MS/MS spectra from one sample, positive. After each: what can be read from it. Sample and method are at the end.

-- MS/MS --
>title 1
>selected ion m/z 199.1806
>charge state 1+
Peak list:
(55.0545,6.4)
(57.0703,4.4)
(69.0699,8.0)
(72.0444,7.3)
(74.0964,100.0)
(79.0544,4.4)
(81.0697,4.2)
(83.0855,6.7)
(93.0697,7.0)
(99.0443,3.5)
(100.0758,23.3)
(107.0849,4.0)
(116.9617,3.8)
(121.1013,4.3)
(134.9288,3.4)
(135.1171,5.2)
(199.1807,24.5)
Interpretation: Likely formula C11H22N2O ([M+H]+, ion C11H23N2O+). Likely class: Organic carbonic acids and derivatives. Estimated probability 0.93. tR 344 s.
Structure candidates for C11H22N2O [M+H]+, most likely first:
- 3-cyclohexyl-1,1-diethylurea, CCN(CC)C(=O)NC1CCCCC1 (0.20)
- something else (0.80)
Assigned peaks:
- 55.0545 = C4H7+
- 57.0703 = C4H9+
- 69.0699 = C5H9+
- 72.0444 = C3H6NO+
- 74.0964 = C4H12N+
- 79.0544 = C6H7+
- 81.0697 = C6H9+
- 83.0855 = C6H11+
- 93.0697 = C7H9+
- 100.0758 = C5H10NO+ (loss of C6H13N)
- 107.0849 = C8H11+ (loss of C3H12N2O)
- 121.1013 = C9H13+ (loss of C2H10N2O)
- 135.1171 = C10H15+ (loss of CH8N2O)
- 199.1807 = C11H23N2O+ (precursor)

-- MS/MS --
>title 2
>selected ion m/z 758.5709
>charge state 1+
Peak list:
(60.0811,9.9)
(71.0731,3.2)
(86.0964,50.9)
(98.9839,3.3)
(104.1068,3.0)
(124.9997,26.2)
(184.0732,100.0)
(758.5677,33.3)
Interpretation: Lipid: PC 34:2 (C42H80NO8P, [M+H]+). Sum composition; the individual chains are not resolved. tR 344 s.
Assigned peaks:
- 60.0811 = C3H10N+
- 86.0964 = C5H12N+
- 124.9997 = C2H6O4P+
- 184.0732 = C5H15NO4P+
- 758.5677 = C42H81NO8P+ (precursor)

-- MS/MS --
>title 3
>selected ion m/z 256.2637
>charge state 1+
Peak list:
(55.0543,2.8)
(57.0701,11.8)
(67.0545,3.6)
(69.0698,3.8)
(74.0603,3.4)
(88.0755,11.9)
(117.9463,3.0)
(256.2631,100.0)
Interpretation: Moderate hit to Palmitamide, CCCCCCCCCCCCCCCC(N)=O; C16H33NO as [M+H]+. The formula is firmer than the structure. Shorthand FA 16:0 amide. The spectrum does not place double bonds or branches. Belongs to Fatty Acyls. tR 345 s.
Assigned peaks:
- 55.0543 = C4H7+
- 57.0701 = C4H9+
- 67.0545 = C5H7+
- 69.0698 = C5H9+
- 74.0603 = C3H8NO+
- 88.0755 = C4H10NO+
- 256.2631 = C16H34NO+ (precursor)

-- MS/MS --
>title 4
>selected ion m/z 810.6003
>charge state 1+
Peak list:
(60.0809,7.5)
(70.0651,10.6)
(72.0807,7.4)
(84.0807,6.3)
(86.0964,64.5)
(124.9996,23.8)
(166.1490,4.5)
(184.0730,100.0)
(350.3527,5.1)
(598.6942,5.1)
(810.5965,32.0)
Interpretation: PC 38:4, C46H84NO8P, [M+H]+; phosphatidylcholine by its class-specific fragments. tR 347 s.
Assigned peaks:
- 60.0809 = C3H10N+
- 70.0651 = C4H8N+
- 72.0807 = C4H10N+
- 84.0807 = C5H10N+
- 86.0964 = C5H12N+
- 124.9996 = C2H6O4P+
- 184.0730 = C5H15NO4P+
- 810.5965 = C46H85NO8P+ (precursor)

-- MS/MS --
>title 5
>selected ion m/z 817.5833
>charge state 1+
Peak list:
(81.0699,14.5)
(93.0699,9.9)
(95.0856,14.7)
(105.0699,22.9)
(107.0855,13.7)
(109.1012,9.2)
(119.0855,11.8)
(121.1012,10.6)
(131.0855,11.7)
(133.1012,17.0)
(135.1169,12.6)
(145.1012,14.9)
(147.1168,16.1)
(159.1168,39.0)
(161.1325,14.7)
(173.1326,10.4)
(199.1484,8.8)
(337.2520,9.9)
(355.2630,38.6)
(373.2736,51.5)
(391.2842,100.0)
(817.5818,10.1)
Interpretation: The ion is C48H81O10+. Likely class: Steroids and steroid derivatives. Estimated probability 1.00. tR 346 s.
Assigned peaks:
- 81.0699 = C6H9+
- 93.0699 = C7H9+
- 95.0856 = C7H11+
- 105.0699 = C8H9+
- 107.0855 = C8H11+
- 109.1012 = C8H13+
- 119.0855 = C9H11+
- 121.1012 = C9H13+
- 131.0855 = C10H11+
- 133.1012 = C10H13+
- 135.1169 = C10H15+
- 145.1012 = C11H13+
- 147.1168 = C11H15+
- 159.1168 = C12H15+
- 161.1325 = C12H17+
- 173.1326 = C13H17+
- 199.1484 = C15H19+
- 337.2520 = C24H33O+
- 355.2630 = C24H35O2+
- 373.2736 = C24H37O3+
- 391.2842 = C24H39O4+
- 817.5818 = C48H81O10+ (precursor)

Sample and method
Sample origin: Mus musculus
Instrument: Q Exactive
Study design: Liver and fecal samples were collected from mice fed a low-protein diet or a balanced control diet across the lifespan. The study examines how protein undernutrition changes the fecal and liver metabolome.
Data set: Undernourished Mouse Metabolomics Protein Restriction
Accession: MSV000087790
